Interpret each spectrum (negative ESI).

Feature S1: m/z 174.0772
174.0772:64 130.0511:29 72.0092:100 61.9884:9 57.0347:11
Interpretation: Likely formula C7H13NO4 ([M-H]-, ion C7H12NO4-). Confidence 0.92.
Peak assignments: 174.0772 precursor | 130.0511 C5H8NO3- (loss of C2H4O) | 72.0092 C2H2NO2- | 57.0347 C3H5O-

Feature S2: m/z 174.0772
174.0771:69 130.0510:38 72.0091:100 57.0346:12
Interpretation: Likely formula C7H13NO4 ([M-H]-, ion C7H12NO4-). Confidence 0.92.
Peak assignments: 174.0771 precursor | 130.0510 C5H8NO3- (loss of C2H4O) | 72.0091 C2H2NO2- | 57.0346 C3H5O-

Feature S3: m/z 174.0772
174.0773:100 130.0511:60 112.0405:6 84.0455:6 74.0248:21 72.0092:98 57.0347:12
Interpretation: Likely formula C7H13NO4 ([M-H]-, ion C7H12NO4-). Confidence 0.91.
Peak assignments: 174.0773 precursor | 130.0511 C5H8NO3- (loss of C2H4O) | 112.0405 C5H6NO2- (loss of C2H6O2) | 84.0455 C4H6NO- (loss of C3H6O3) | 74.0248 C2H4NO2- | 72.0092 C2H2NO2- | 57.0347 C3H5O-

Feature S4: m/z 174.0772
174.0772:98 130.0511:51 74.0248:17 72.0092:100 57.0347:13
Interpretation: Likely formula C7H13NO4 ([M-H]-, ion C7H12NO4-). Confidence 0.92.
Peak assignments: 174.0772 precursor | 130.0511 C5H8NO3- (loss of C2H4O) | 74.0248 C2H4NO2- | 72.0092 C2H2NO2- | 57.0347 C3H5O-

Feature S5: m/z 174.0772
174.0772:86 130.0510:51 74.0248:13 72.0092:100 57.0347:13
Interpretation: Likely formula C7H13NO4 ([M-H]-, ion C7H12NO4-). Confidence 0.92.
Peak assignments: 174.0772 precursor | 130.0510 C5H8NO3- (loss of C2H4O) | 74.0248 C2H4NO2- | 72.0092 C2H2NO2- | 57.0347 C3H5O-

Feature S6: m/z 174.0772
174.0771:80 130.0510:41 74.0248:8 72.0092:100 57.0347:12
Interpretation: Likely formula C7H13NO4 ([M-H]-, ion C7H12NO4-). Confidence 0.92.
Peak assignments: 174.0771 precursor | 130.0510 C5H8NO3- (loss of C2H4O) | 74.0248 C2H4NO2- | 72.0092 C2H2NO2- | 57.0347 C3H5O-

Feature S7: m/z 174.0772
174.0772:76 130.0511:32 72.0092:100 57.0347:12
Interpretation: Likely formula C7H13NO4 ([M-H]-, ion C7H12NO4-). Confidence 0.92.
Peak assignments: 174.0772 precursor | 130.0511 C5H8NO3- (loss of C2H4O) | 72.0092 C2H2NO2- | 57.0347 C3H5O-

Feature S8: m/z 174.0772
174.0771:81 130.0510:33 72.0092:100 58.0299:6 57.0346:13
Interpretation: Likely formula C7H13NO4 ([M-H]-, ion C7H12NO4-). Confidence 0.92.
Peak assignments: 174.0771 precursor | 130.0510 C5H8NO3- (loss of C2H4O) | 72.0092 C2H2NO2- | 58.0299 C2H4NO- | 57.0346 C3H5O-

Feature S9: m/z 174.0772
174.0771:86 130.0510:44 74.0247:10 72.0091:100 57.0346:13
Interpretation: Likely formula C7H13NO4 ([M-H]-, ion C7H12NO4-). Confidence 0.92.
Peak assignments: 174.0771 precursor | 130.0510 C5H8NO3- (loss of C2H4O) | 74.0247 C2H4NO2- | 72.0091 C2H2NO2- | 57.0346 C3H5O-

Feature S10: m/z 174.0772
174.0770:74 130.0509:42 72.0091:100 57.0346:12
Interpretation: Likely formula C7H13NO4 ([M-H]-, ion C7H12NO4-). Confidence 0.92.
Peak assignments: 174.0770 precursor | 130.0509 C5H8NO3- (loss of C2H4O) | 72.0091 C2H2NO2- | 57.0346 C3H5O-

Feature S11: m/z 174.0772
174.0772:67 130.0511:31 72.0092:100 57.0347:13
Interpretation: Likely formula C7H13NO4 ([M-H]-, ion C7H12NO4-). Confidence 0.92.
Peak assignments: 174.0772 precursor | 130.0511 C5H8NO3- (loss of C2H4O) | 72.0092 C2H2NO2- | 57.0347 C3H5O-

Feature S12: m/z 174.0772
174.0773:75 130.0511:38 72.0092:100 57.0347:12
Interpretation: Likely formula C7H13NO4 ([M-H]-, ion C7H12NO4-). Confidence 0.92.
Peak assignments: 174.0773 precursor | 130.0511 C5H8NO3- (loss of C2H4O) | 72.0092 C2H2NO2- | 57.0347 C3H5O-

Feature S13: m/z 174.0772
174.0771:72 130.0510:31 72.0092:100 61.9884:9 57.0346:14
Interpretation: Likely formula C7H13NO4 ([M-H]-, ion C7H12NO4-). Confidence 0.92.
Peak assignments: 174.0771 precursor | 130.0510 C5H8NO3- (loss of C2H4O) | 72.0092 C2H2NO2- | 57.0346 C3H5O-

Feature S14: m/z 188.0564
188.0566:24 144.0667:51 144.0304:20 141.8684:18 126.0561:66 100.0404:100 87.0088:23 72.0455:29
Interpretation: Ion formula C7H10NO5-; adduct and structure open. Confidence 1.00.
Peak assignments: 188.0566 precursor | 144.0667 C6H10NO3- (loss of CO2) | 144.0304 C5H6NO4- (loss of C2H4O) | 126.0561 C6H8NO2- (loss of CH2O3) | 100.0404 C4H6NO2- (loss of C3H4O3) | 87.0088 C3H3O3- | 72.0455 C3H6NO-

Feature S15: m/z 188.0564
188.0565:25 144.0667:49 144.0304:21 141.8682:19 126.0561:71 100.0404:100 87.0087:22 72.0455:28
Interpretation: Ion formula C7H10NO5-; adduct and structure open. Confidence 1.00.
Peak assignments: 188.0565 precursor | 144.0667 C6H10NO3- (loss of CO2) | 144.0304 C5H6NO4- (loss of C2H4O) | 126.0561 C6H8NO2- (loss of CH2O3) | 100.0404 C4H6NO2- (loss of C3H4O3) | 87.0087 C3H3O3- | 72.0455 C3H6NO-

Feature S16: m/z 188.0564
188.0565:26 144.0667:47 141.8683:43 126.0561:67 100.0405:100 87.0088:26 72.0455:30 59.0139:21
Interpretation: Ion formula C7H10NO5-; adduct and structure open. Confidence 1.00.
Peak assignments: 188.0565 precursor | 144.0667 C6H10NO3- (loss of CO2) | 126.0561 C6H8NO2- (loss of CH2O3) | 100.0405 C4H6NO2- (loss of C3H4O3) | 87.0088 C3H3O3- | 72.0455 C3H6NO- | 59.0139 C2H3O2-

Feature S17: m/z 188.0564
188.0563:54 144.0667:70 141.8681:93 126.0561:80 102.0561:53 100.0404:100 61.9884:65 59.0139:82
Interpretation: Ion formula C7H10NO5-; adduct and structure open. Class: Carboxylic acids and derivatives. Confidence 1.00.
Peak assignments: 188.0563 precursor | 144.0667 C6H10NO3- (loss of CO2) | 126.0561 C6H8NO2- (loss of CH2O3) | 102.0561 C4H8NO2- (loss of C3H2O3) | 100.0404 C4H6NO2- (loss of C3H4O3) | 59.0139 C2H3O2-

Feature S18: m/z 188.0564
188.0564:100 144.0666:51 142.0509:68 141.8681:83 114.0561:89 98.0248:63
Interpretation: Ion formula C7H10NO5-; adduct and structure open. Confidence 0.99.
Peak assignments: 188.0564 precursor | 144.0666 C6H10NO3- (loss of CO2) | 142.0509 C6H8NO3- (loss of CH2O2) | 114.0561 C5H8NO2- (loss of C2H2O3) | 98.0248 C4H4NO2- (loss of C3H6O3)

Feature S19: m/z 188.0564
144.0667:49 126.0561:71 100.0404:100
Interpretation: Ion formula C7H10NO5-; adduct and structure open. Confidence 1.00.
Peak assignments: 144.0667 C6H10NO3- (loss of CO2) | 126.0561 C6H8NO2- (loss of CH2O3) | 100.0404 C4H6NO2- (loss of C3H4O3)

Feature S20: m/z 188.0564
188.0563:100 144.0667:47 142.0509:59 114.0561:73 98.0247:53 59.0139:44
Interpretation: Ion formula C7H10NO5-; adduct and structure open. Confidence 0.99.
Peak assignments: 188.0563 precursor | 144.0667 C6H10NO3- (loss of CO2) | 142.0509 C6H8NO3- (loss of CH2O2) | 114.0561 C5H8NO2- (loss of C2H2O3) | 98.0247 C4H4NO2- (loss of C3H6O3) | 59.0139 C2H3O2-

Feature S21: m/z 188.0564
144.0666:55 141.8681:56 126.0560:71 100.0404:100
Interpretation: Ion formula C7H10NO5-; adduct and structure open. Class: Carboxylic acids and derivatives. Confidence 1.00.
Peak assignments: 144.0666 C6H10NO3- (loss of CO2) | 126.0560 C6H8NO2- (loss of CH2O3) | 100.0404 C4H6NO2- (loss of C3H4O3)

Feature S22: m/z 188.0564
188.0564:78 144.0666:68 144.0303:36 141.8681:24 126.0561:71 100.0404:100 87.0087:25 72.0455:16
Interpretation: Ion formula C7H10NO5-; adduct and structure open. Confidence 1.00.
Peak assignments: 188.0564 precursor | 144.0666 C6H10NO3- (loss of CO2) | 144.0303 C5H6NO4- (loss of C2H4O) | 126.0561 C6H8NO2- (loss of CH2O3) | 100.0404 C4H6NO2- (loss of C3H4O3) | 87.0087 C3H3O3- | 72.0455 C3H6NO-
